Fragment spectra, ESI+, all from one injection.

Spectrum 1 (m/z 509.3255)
81.070 ... 394 = C6H9+
83.050 ... 582 = C5H7O+
91.055 ... 321 = C7H7+
93.070 ... 585 = C7H9+
95.086 ... 628 = C7H11+
105.070 ... 549 = C8H9+
107.086 ... 999 = C8H11+
109.065 ... 447 = C7H9O+
109.102 ... 352 = C8H13+
119.086 ... 640 = C9H11+
121.065 ... 344 = C8H9O+
121.101 ... 565 = C9H13+
123.081 ... 565 = C8H11O+
131.086 ... 383 = C10H11+
133.101 ... 510 = C10H13+
135.080 ... 752 = C9H11O+
145.101 ... 500 = C11H13+
149.096 ... 368 = C10H13O+
157.101 ... 283 = C12H13+
159.117 ... 434 = C12H15+
161.096 ... 400 = C11H13O+
163.112 ... 494
171.117 ... 312 = C13H15+
173.132 ... 462 = C13H17+
187.112 ... 509
189.127 ... 303
201.127 ... 316
509.323 ... 365 = C32H45O5+ precursor
Annotation?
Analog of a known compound (C#CCOC(=O)C1(C)CCC2(C)CCC3(C)C(=C2C1)CC(=O)C1C2(C)CCC(OC(C)=O)C(C)(C)C2CCC13C); mass difference -42.0470, -C3H6. Likely C32H44O5, observed as [M+H]+. The formula is firmer than the structure. Eluted at 12.2 min.

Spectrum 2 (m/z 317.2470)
79.055 ... 292 = C6H7+
81.070 ... 949 = C6H9+
91.055 ... 119 = C7H7+
93.070 ... 295 = C7H9+
95.050 ... 71 = C6H7O+
95.086 ... 245 = C7H11+
99.081 ... 950 = C6H11O+
105.070 ... 199 = C8H9+
107.086 ... 400 = C8H11+
109.102 ... 167 = C8H13+
111.081 ... 999 = C7H11O+
113.060 ... 116 = C6H9O2+
119.086 ... 319 = C9H11+ (C12H22O2 lost)
121.065 ... 86 = C8H9O+ (C13H24O lost)
121.101 ... 272 = C9H13+ (C12H20O2 lost)
123.081 ... 292 = C8H11O+ (C13H22O lost)
131.086 ... 141 = C10H11+ (C11H22O2 lost)
133.101 ... 330 = C10H13+ (C11H20O2 lost)
135.081 ... 70 = C9H11O+ (C12H22O lost)
135.117 ... 139 = C10H15+ (C11H18O2 lost)
145.101 ... 91 = C11H13+ (C10H20O2 lost)
147.117 ... 71 = C11H15+ (C10H18O2 lost)
159.117 ... 68 = C12H15+ (C9H18O2 lost)
163.148 ... 202 = C12H19+ (C9H14O2 lost)
173.132 ... 227 = C13H17+ (C8H16O2 lost)
175.148 ... 103 = C13H19+ (C8H14O2 lost)
191.143 ... 214 = C13H19O+ (C8H14O lost)
317.247 ... 93 = C21H33O2+ precursor
Best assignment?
Likely formula C21H32O2 ([M+H]+, ion C21H33O2+). Eluted at 12.3 min.

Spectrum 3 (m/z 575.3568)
79.055 ... 280 = C6H7+
81.070 ... 186 = C6H9+
91.055 ... 235 = C7H7+
93.070 ... 318 = C7H9+
95.050 ... 492 = C6H7O+
95.086 ... 230 = C7H11+
105.070 ... 245 = C8H9+
107.086 ... 840 = C8H11+
109.065 ... 281 = C7H9O+
109.102 ... 280 = C8H13+
119.086 ... 237 = C9H11+
121.065 ... 137 = C8H9O+
121.101 ... 270 = C9H13+
123.081 ... 195 = C8H11O+
133.101 ... 195 = C10H13+
135.081 ... 999 = C9H11O+
137.096 ... 119 = C9H13O+
145.101 ... 147 = C11H13+
147.117 ... 173 = C11H15+
149.096 ... 219 = C10H13O+
153.055 ... 290
157.101 ... 129 = C12H13+
159.081 ... 134 = C11H11O+
161.096 ... 127 = C11H13O+
171.117 ... 128 = C13H15+
173.133 ... 114 = C13H17+
177.091 ... 194
189.127 ... 168 = C13H17O+
What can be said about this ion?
Level 3: related to the [M+H]+ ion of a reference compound, CC1OC(=O)C(C)C1CC(O)C(C)(O)C1CCC2(O)C3=C(CCC12C)C1(C)CC(O)C(O)CC1C(=O)C3, with +C4H6 (+54.0470 Da). Ion C33H51O8+, neutral C33H50O8. The link is tentative. Eluted at 12.3 min.

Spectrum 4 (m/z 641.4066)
79.055 ... 186 = C6H7+
81.071 ... 273 = C6H9+
91.055 ... 229 = C7H7+
93.070 ... 429 = C7H9+
95.050 ... 208 = C6H7O+
95.086 ... 590 = C7H11+
99.081 ... 332
105.070 ... 336 = C8H9+
107.086 ... 999 = C8H11+
109.065 ... 389 = C7H9O+
109.102 ... 333 = C8H13+
111.081 ... 177
119.086 ... 390 = C9H11+
121.065 ... 220 = C8H9O+
121.101 ... 287 = C9H13+
123.081 ... 347 = C8H11O+
131.086 ... 157 = C10H11+
133.101 ... 285 = C10H13+
135.081 ... 594 = C9H11O+
137.096 ... 256 = C9H13O+
145.101 ... 248 = C11H13+
147.117 ... 169 = C11H15+
149.096 ... 183 = C10H13O+
159.117 ... 173 = C12H15+
161.096 ... 257 = C11H13O+
165.128 ... 652 = C11H17O+
171.116 ... 152 = C13H15+
173.133 ... 193 = C13H17+
Which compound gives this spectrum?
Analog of carbenoxolone (CC1(C(=O)O)CCC2(C)CCC3(C)C(=CC(=O)C4C5(C)CCC(OC(=O)CCC(=O)O)C(C)(C)C5CCC43C)C2C1); mass difference +70.0419, +C4H6O. Formula C38H56O8, [M+H]+. The link is tentative. Eluted at 12.3 min.

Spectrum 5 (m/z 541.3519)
81.070 ... 317 = C6H9+
83.050 ... 219 = C5H7O+
91.055 ... 189 = C7H7+
93.070 ... 489 = C7H9+
95.050 ... 168 = C6H7O+
95.086 ... 791 = C7H11+
99.081 ... 810 = C6H11O+
105.070 ... 333 = C8H9+
107.086 ... 999 = C8H11+
109.065 ... 240 = C7H9O+
109.102 ... 545 = C8H13+
119.086 ... 533 = C9H11+
121.101 ... 409 = C9H13+
123.081 ... 355 = C8H11O+
123.117 ... 211 = C9H15+
131.086 ... 211 = C10H11+
133.101 ... 334 = C10H13+
135.117 ... 555 = C10H15+
137.096 ... 173 = C9H13O+
145.101 ... 293 = C11H13+
147.117 ... 258 = C11H15+
153.055 ... 270 = C8H9O3+
157.101 ... 216 = C12H13+
159.117 ... 309 = C12H15+
161.133 ... 186 = C12H17+
171.117 ... 203 = C13H15+
173.132 ... 276 = C13H17+
185.133 ... 237 = C14H17+
Best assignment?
Ion formula C33H49O6+; adduct and structure open. Eluted at 12.4 min.

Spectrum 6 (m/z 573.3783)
81.070 ... 270 = C6H9+
83.050 ... 521 = C5H7O+
83.086 ... 155 = C6H11+
93.070 ... 304 = C7H9+
95.050 ... 210 = C6H7O+
95.086 ... 401 = C7H11+
99.081 ... 999 = C6H11O+
105.070 ... 235 = C8H9+
107.086 ... 383 = C8H11+
109.065 ... 219 = C7H9O+
109.102 ... 199 = C8H13+
111.081 ... 210 = C7H11O+
119.086 ... 341 = C9H11+
121.101 ... 392 = C9H13+
123.081 ... 189 = C8H11O+
123.117 ... 414 = C9H15+
131.086 ... 182 = C10H11+
133.101 ... 307 = C10H13+
135.117 ... 165 = C10H15+
137.096 ... 510 = C9H13O+
139.112 ... 166 = C9H15O+
141.127 ... 193 = C9H17O+
145.101 ... 282 = C11H13+
147.117 ... 179 = C11H15+
159.117 ... 175 = C12H15+
161.096 ... 323 = C11H13O+
173.133 ... 300 = C13H17+
219.138 ... 242 = C14H19O2+
Identity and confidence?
Ion formula C34H53O7+; adduct and structure open. Eluted at 12.5 min.
Ranked candidates for C34H52O7 [M+H]+: 0.10 COC1C(C)CC2C(=O)OC3CC(CC=C(C)CC(C)C=CC=C4COC1C42O)OC1(CCC(C)C(C(C)C)O1)C3 | 0.90 other

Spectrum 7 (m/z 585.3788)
71.050 ... 173 = C4H7O+
81.070 ... 109 = C6H9+
93.070 ... 130 = C7H9+
95.050 ... 99 = C6H7O+
95.086 ... 195 = C7H11+
105.070 ... 151 = C8H9+
107.086 ... 257 = C8H11+
109.065 ... 145 = C7H9O+
109.102 ... 141 = C8H13+
113.096 ... 999 = C7H13O+
119.086 ... 155 = C9H11+
121.065 ... 92 = C8H9O+
121.101 ... 138 = C9H13+
123.081 ... 208 = C8H11O+
131.086 ... 83 = C10H11+
133.101 ... 205 = C10H13+
135.081 ... 134 = C9H11O+
135.117 ... 94 = C10H15+
137.096 ... 73 = C9H13O+
141.091 ... 404 = C8H13O2+
145.101 ... 107 = C11H13+
149.096 ... 87 = C10H13O+
151.112 ... 100 = C10H15O+
161.096 ... 225 = C11H13O+
171.117 ... 76 = C13H15+
173.133 ... 121 = C13H17+
179.106 ... 72 = C11H15O2+
585.375 ... 78 = C35H53O7+ precursor
What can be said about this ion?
Ion formula C35H53O7+; adduct and structure open. Eluted at 12.5 min.

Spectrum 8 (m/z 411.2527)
79.055 ... 434 = C6H7+
81.071 ... 774 = C6H9+
91.055 ... 576 = C7H7+
93.070 ... 999 = C7H9+
95.050 ... 470 = C6H7O+
95.086 ... 917 = C7H11+
105.070 ... 979 = C8H9+
107.086 ... 895 = C8H11+
109.065 ... 867 = C7H9O+
109.102 ... 338 = C8H13+
119.086 ... 863 = C9H11+
121.065 ... 500 = C8H9O+
121.102 ... 539 = C9H13+
123.081 ... 466 = C8H11O+
131.086 ... 438 = C10H11+
133.101 ... 623 = C10H13+
143.086 ... 453 = C11H11+
145.101 ... 895 = C11H13+
146.105 ... 518
147.081 ... 399 = C10H11O+
147.117 ... 533 = C11H15+
149.097 ... 310 = C10H13O+
159.117 ... 460 = C12H15+
161.096 ... 376 = C11H13O+
161.133 ... 387 = C12H17+
171.117 ... 310 = C13H15+
172.120 ... 313
173.133 ... 342 = C13H17+
What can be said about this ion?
Ion formula C26H35O4+; adduct and structure open. Eluted at 12.6 min.

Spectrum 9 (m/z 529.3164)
81.071 ... 440 = C6H9+
83.086 ... 219 = C6H11+
91.055 ... 299 = C7H7+
93.070 ... 590 = C7H9+
95.050 ... 353 = C6H7O+
95.086 ... 999 = C7H11+
105.070 ... 456 = C8H9+
107.086 ... 871 = C8H11+
109.065 ... 509 = C7H9O+
109.102 ... 424 = C8H13+
111.081 ... 226
119.086 ... 571 = C9H11+
121.065 ... 323 = C8H9O+
121.101 ... 414 = C9H13+
123.081 ... 526 = C8H11O+
127.112 ... 246
133.065 ... 224 = C9H9O+
133.101 ... 532 = C10H13+
135.081 ... 299 = C9H11O+
135.117 ... 244 = C10H15+
137.096 ... 410
145.101 ... 399 = C11H13+
147.117 ... 374 = C11H15+
149.096 ... 216 = C10H13O+
159.117 ... 274 = C12H15+
161.096 ... 463 = C11H13O+
163.112 ... 265 = C11H15O+
173.133 ... 337 = C13H17+
Which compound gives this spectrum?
Level 3: related to the [M+H]+ ion of carbenoxolone, CC1(C(=O)O)CCC2(C)CCC3(C)C(=CC(=O)C4C5(C)CCC(OC(=O)CCC(=O)O)C(C)(C)C5CCC43C)C2C1, with -C3H6 (-42.0470 Da). Likely C31H44O7, observed as [M+H]+. Treat the relationship as a lead only. Eluted at 12.7 min.

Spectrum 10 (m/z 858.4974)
91.924 ... 19
95.050 ... 24
107.086 ... 25
151.073 ... 104 = C7H12NaO2+
196.058 ... 175 = C7H11NNaO4+
205.121 ... 46 = C11H18NaO2+
214.069 ... 45 = C7H13NNaO5+
223.131 ... 80 = C11H20NaO3+
251.126 ... 38 = C12H20NaO4+
315.197 ... 21
378.189 ... 390 = C18H29NNaO6+
396.199 ... 351 = C18H31NNaO7+
409.274 ... 29
424.200 ... 19
441.300 ... 22
453.263 ... 28
485.287 ... 815 = C27H42NaO6+
501.281 ... 19
502.283 ... 18
503.290 ... 24
761.195 ... 18
858.497 ... 999 = C45H73NNaO13+ precursor
What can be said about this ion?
Likely formula C45H73NO13 ([M+Na]+, ion C45H73NNaO13+). Class: Macrolides and analogues. Eluted at 12.8 min.
Ranked candidates for C45H73NO13 [M+Na]+: 0.15 CC=CC1OC(O)(C(C)C(O)C(C)C2OC(=O)C(OC)=CC(C)=CC(C)C(O)C(CC)CC(C)CC(C)=CC=CC2O)CC(OC2CC(O)C(OC(N)=O)C(C)O2)C1C (in silico) | 0.07 CC=CC1OC(C(C)C(O)C(C)C2OC(=O)C(OC)=CC(C)=CC(C)C(O)C(C)C(O)C(C)CC(C)=CC=CC2OC)CC(OC2CC(O)C(OC(N)=O)C(C)O2)C1C | 0.78 other

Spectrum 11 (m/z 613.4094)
81.070 ... 472 = C6H9+
91.055 ... 236 = C7H7+
93.070 ... 703 = C7H9+
95.050 ... 303 = C6H7O+
95.086 ... 999 = C7H11+
96.089 ... 368
99.081 ... 724 = C6H11O+
105.070 ... 344 = C8H9+
107.086 ... 737 = C8H11+
108.089 ... 240
109.065 ... 379 = C7H9O+
109.102 ... 881 = C8H13+
110.105 ... 329
119.086 ... 477 = C9H11+
121.065 ... 335 = C8H9O+
121.101 ... 542 = C9H13+
122.105 ... 273
123.081 ... 545 = C8H11O+
123.117 ... 271 = C9H15+
127.112 ... 365 = C8H15O+
133.101 ... 475 = C10H13+
135.080 ... 316 = C9H11O+
137.096 ... 480 = C9H13O+
145.101 ... 350 = C11H13+
149.096 ... 245 = C10H13O+
161.096 ... 389 = C11H13O+
162.100 ... 250
173.133 ... 351 = C13H17+
Identity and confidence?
Ion formula C37H57O7+; adduct and structure open. Eluted at 13.0 min.

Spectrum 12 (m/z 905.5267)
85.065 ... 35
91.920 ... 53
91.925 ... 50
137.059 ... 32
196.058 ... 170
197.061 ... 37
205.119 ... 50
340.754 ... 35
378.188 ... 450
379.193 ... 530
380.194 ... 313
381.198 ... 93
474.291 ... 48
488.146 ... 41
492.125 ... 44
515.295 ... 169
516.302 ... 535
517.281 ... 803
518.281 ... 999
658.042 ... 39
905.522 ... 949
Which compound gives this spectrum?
No annotation. Eluted at 13.2 min.

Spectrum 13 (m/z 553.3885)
81.071 ... 470 = C6H9+
91.055 ... 263 = C7H7+
93.070 ... 629 = C7H9+
95.050 ... 194 = C6H7O+
95.086 ... 999 = C7H11+
105.070 ... 256 = C8H9+
107.086 ... 619 = C8H11+
109.065 ... 360 = C7H9O+
109.102 ... 575 = C8H13+
119.086 ... 467 = C9H11+
121.065 ... 273 = C8H9O+
121.101 ... 592 = C9H13+
123.081 ... 316 = C8H11O+
123.117 ... 203 = C9H15+
125.096 ... 206
127.039 ... 340
131.085 ... 218 = C10H11+
133.101 ... 370 = C10H13+
135.080 ... 199 = C9H11O+
135.117 ... 209 = C10H15+
137.096 ... 408 = C9H13O+
145.101 ... 255 = C11H13+
147.117 ... 211 = C11H15+
149.096 ... 187 = C10H13O+
159.117 ... 200 = C12H15+
163.112 ... 209 = C11H15O+
173.132 ... 240 = C13H17+
189.128 ... 187 = C13H17O+
Which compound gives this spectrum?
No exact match. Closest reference: a known compound, COC(=O)C1(C)CCC2(C)CCC3(C)C(=C2C1)CC(=O)C1C2(C)CCC(=O)C(C)(C)C2CCC13C ([M+H]+ 483.3469), shifted by +70.0419 (+C4H6O). So [M+H]+ of C35H52O5. The link is tentative. Eluted at 13.3 min.

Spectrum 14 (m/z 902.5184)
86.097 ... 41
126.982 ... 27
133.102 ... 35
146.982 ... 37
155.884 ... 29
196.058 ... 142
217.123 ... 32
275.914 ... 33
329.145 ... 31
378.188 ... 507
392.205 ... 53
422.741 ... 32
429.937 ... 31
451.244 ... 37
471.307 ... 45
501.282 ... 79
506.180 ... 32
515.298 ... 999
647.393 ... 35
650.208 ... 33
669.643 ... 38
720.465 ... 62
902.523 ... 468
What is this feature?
Unknown. Eluted at 13.4 min.

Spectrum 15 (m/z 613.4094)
81.070 ... 432 = C6H9+
93.070 ... 566 = C7H9+
95.050 ... 319 = C6H7O+
95.086 ... 999 = C7H11+
96.089 ... 300
97.065 ... 248 = C6H9O+
99.081 ... 759 = C6H11O+
105.070 ... 349 = C8H9+
107.086 ... 780 = C8H11+
108.089 ... 223
109.065 ... 376 = C7H9O+
109.102 ... 847 = C8H13+
110.105 ... 297
111.081 ... 205 = C7H11O+
119.086 ... 445 = C9H11+
121.065 ... 224 = C8H9O+
121.101 ... 507 = C9H13+
122.105 ... 209
123.081 ... 505 = C8H11O+
131.086 ... 241 = C10H11+
133.101 ... 359 = C10H13+
135.081 ... 391 = C9H11O+
137.096 ... 494 = C9H13O+
138.100 ... 201
145.101 ... 287 = C11H13+
147.117 ... 243 = C11H15+
161.096 ... 397 = C11H13O+
173.132 ... 256 = C13H17+
Annotation?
Ion formula C37H57O7+; adduct and structure open. Eluted at 13.4 min.

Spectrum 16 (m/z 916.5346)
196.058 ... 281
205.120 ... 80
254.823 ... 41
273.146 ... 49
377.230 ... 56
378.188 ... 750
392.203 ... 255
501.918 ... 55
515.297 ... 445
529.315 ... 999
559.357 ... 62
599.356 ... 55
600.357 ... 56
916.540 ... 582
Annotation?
Unknown. Eluted at 13.4 min.

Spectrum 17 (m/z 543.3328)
81.070 ... 674 = C6H9+
83.050 ... 314 = C5H7O+
93.070 ... 607 = C7H9+
95.086 ... 965 = C7H11+
97.065 ... 309 = C6H9O+
105.071 ... 516 = C8H9+
107.086 ... 964 = C8H11+
109.065 ... 728 = C7H9O+
109.102 ... 553 = C8H13+
119.086 ... 759 = C9H11+
121.101 ... 493 = C9H13+
123.080 ... 411 = C8H11O+
123.117 ... 412 = C9H15+
133.101 ... 438 = C10H13+
135.081 ... 317 = C9H11O+
135.117 ... 369 = C10H15+
137.060 ... 373 = C8H9O2+
137.096 ... 301 = C9H13O+
145.101 ... 483 = C11H13+
147.117 ... 450 = C11H15+
149.096 ... 412 = C10H13O+
153.055 ... 999 = C8H9O3+
159.117 ... 402 = C12H15+
161.132 ... 318 = C12H17+
163.112 ... 410 = C11H15O+
173.133 ... 405 = C13H17+
175.149 ... 326 = C13H19+
189.128 ... 414 = C13H17O+
Which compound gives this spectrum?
Ion formula C32H47O7+; adduct and structure open. Eluted at 13.6 min.

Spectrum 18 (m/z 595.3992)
81.070 ... 422 = C6H9+
91.055 ... 194 = C7H7+
93.070 ... 464 = C7H9+
95.050 ... 225
95.086 ... 999 = C7H11+
105.070 ... 297 = C8H9+
107.086 ... 656 = C8H11+
109.065 ... 407 = C7H9O+
109.101 ... 630 = C8H13+
119.086 ... 442 = C9H11+
121.065 ... 192 = C8H9O+
121.101 ... 438 = C9H13+
123.081 ... 352 = C8H11O+
131.086 ... 200 = C10H11+
133.101 ... 358 = C10H13+
135.080 ... 192 = C9H11O+
135.117 ... 200 = C10H15+
137.096 ... 412 = C9H13O+
143.086 ... 173
145.101 ... 267 = C11H13+
147.117 ... 236 = C11H15+
159.117 ... 220 = C12H15+
161.096 ... 265 = C11H13O+
163.112 ... 182 = C11H15O+
165.127 ... 199 = C11H17O+
167.070 ... 174
171.117 ... 187 = C13H15+
173.132 ... 341 = C13H17+
Which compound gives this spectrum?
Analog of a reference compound (C#CCOC(=O)C1(C)CCC2(C)CCC3(C)C(=C2C1)CC(=O)C1C2(C)CCC(OC(C)=O)C(C)(C)C2CCC13C); mass difference +44.0262, +C2H4O. Formula C37H54O6, [M+H]+. Treat the relationship as a lead only. Eluted at 13.6 min.

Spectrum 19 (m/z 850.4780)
71.050 ... 97 = C4H7O+
81.034 ... 100 = C5H5O+
81.070 ... 80 = C6H9+
85.065 ... 999 = C5H9O+
86.069 ... 132
95.086 ... 75 = C7H11+
97.029 ... 28
99.081 ... 55 = C6H11O+
109.029 ... 223 = C6H5O2+
110.032 ... 30
127.039 ... 410 = C6H7O3+
128.043 ... 60
197.081 ... 28
211.097 ... 92 = C11H15O4+
212.100 ... 30
229.107 ... 56 = C11H17O5+
299.149 ... 232 = C15H23O6+
300.152 ... 135
313.164 ... 460 = C16H25O6+
314.167 ... 246 = C23H22O+•
327.180 ... 46 = C17H27O6+
328.183 ... 39
401.214 ... 22
447.345 ... 30
Best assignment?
Likely formula C41H68O17 ([M+NH4]+, ion C41H72NO17+). Class: Saccharolipids. Eluted at 13.7 min.
Ranked candidates for C41H68O17 [M+NH4]+: 0.08 CC(C)CC(=O)OCC1OC(OC2(COC(=O)CC(C)C)OC(OC(=O)CC(C)C)C(OC(=O)CC(C)C)C2OC(=O)CC(C)C)C(OC(=O)CC(C)C)C(O)C1O | 0.04 CC(C)CC(=O)OCC1(OC2OC(CO)C(OC(=O)CC(C)C)C(O)C2OC(=O)CC(C)C)OC(OC(=O)CC(C)C)C(OC(=O)CC(C)C)C1OC(=O)CC(C)C | 0.03 CC(C)CC(=O)OCC1(OC2OC(CO)C(O)C(OC(=O)CC(C)C)C2OC(=O)CC(C)C)OC(OC(=O)CC(C)C)C(OC(=O)CC(C)C)C1OC(=O)CC(C)C | 0.85 other

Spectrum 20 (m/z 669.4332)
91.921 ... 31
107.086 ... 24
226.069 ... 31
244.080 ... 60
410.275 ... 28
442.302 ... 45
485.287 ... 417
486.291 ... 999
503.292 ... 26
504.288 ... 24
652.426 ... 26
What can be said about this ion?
Not annotated. Eluted at 13.8 min.

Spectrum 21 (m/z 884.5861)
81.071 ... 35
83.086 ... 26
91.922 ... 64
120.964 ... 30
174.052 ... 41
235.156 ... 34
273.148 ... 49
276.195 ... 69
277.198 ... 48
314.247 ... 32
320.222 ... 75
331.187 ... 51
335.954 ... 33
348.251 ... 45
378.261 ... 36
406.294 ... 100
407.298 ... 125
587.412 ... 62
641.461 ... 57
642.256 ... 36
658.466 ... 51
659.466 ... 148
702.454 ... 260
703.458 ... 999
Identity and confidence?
No annotation. Eluted at 13.9 min.

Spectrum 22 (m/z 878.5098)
71.050 ... 83 = C4H7O+
71.086 ... 51 = C5H11+
81.034 ... 115 = C5H5O+
81.071 ... 110 = C6H9+
85.065 ... 999 = C5H9O+
86.069 ... 148
91.921 ... 99
93.071 ... 67 = C7H9+
95.086 ... 869 = C7H11+
96.089 ... 135
97.029 ... 76 = C5H5O2+
99.081 ... 142 = C6H11O+
109.029 ... 273 = C6H5O2+
113.096 ... 216 = C7H13O+
127.039 ... 567 = C6H7O3+
128.043 ... 105
197.083 ... 57
211.097 ... 129 = C11H15O4+
229.107 ... 86 = C11H17O5+
299.149 ... 234 = C15H23O6+
300.153 ... 83
313.164 ... 383
314.169 ... 195
327.179 ... 211
328.185 ... 195
341.197 ... 223 = C18H29O6+
342.201 ... 180
443.264 ... 77 = C23H39O8+
What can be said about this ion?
Likely formula C43H72O17 ([M+NH4]+, ion C43H76NO17+). Eluted at 14.1 min.

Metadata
Source: Streptomyces scabies
MS platform: Q Exactive
Study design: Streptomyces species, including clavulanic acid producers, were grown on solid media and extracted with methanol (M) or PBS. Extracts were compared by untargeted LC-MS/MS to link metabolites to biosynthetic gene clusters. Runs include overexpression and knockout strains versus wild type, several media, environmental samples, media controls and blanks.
Run details: genotype: wild type; extract: methanol; medium: YMS
Study: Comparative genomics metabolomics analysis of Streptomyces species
